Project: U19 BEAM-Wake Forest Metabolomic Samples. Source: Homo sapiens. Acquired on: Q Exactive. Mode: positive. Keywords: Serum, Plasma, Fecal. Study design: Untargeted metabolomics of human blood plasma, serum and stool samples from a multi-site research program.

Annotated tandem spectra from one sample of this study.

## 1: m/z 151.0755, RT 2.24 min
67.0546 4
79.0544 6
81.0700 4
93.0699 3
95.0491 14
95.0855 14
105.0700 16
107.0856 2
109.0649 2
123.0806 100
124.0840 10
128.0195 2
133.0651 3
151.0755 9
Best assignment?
The ion is C9H11O2+.
Peak assignments: m/z 151.0755 C9H11O2+ (precursor) | m/z 123.0806 C8H11O+ (CO lost) | m/z 105.0700 C8H9+ (CH2O2 lost) | m/z 95.0855 C7H11+ (C2O2 lost) | m/z 95.0491 C6H7O+ (C3H4O lost) | m/z 79.0544 C6H7+ (C3H4O2 lost) | m/z 67.0546 C5H7+ (C4H4O2 lost)

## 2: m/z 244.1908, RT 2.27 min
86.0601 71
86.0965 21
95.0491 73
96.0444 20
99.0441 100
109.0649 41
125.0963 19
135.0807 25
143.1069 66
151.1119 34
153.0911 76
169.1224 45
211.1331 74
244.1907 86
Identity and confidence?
C13H26NO3+; most likely C13H25NO3 as [M+H]+. No structure assigned.
Peak assignments: m/z 244.1907 C13H26NO3+ (precursor) | m/z 169.1224 C10H17O2+ (C3H9NO lost) | m/z 151.1119 C10H15O+ (C3H11NO2 lost) | m/z 143.1069 C8H15O2+ (C5H11NO lost) | m/z 125.0963 C8H13O+ (C5H13NO2 lost) | m/z 109.0649 C7H9O+ (C6H17NO2 lost) | m/z 99.0441 C5H7O2+ (C8H19NO lost) | m/z 96.0444 C5H6NO+ (C8H20O2 lost) | m/z 95.0491 C6H7O+ (C7H19NO2 lost) | m/z 86.0965 C5H12N+ (C8H14O3 lost) | m/z 86.0601 C4H8NO+ (C9H18O2 lost)

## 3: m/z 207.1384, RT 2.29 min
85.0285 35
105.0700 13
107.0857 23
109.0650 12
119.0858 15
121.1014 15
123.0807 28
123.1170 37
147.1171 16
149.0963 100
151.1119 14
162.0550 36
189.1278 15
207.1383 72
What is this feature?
The ion is C13H19O2+.
Peak assignments: m/z 207.1383 C13H19O2+ (precursor) | m/z 189.1278 C13H17O+ (H2O lost) | m/z 151.1119 C10H15O+ (C3H4O lost) | m/z 149.0963 C10H13O+ (C3H6O lost) | m/z 147.1171 C11H15+ (C2H4O2 lost) | m/z 123.1170 C9H15+ (C4H4O2 lost) | m/z 123.0807 C8H11O+ (C5H8O lost) | m/z 121.1014 C9H13+ (C4H6O2 lost) | m/z 119.0858 C9H11+ (C4H8O2 lost) | m/z 109.0650 C7H9O+ (C6H10O lost) | m/z 107.0857 C8H11+ (C5H8O2 lost) | m/z 105.0700 C8H9+ (C5H10O2 lost) | m/z 85.0285 C4H5O2+ (C9H14 lost)
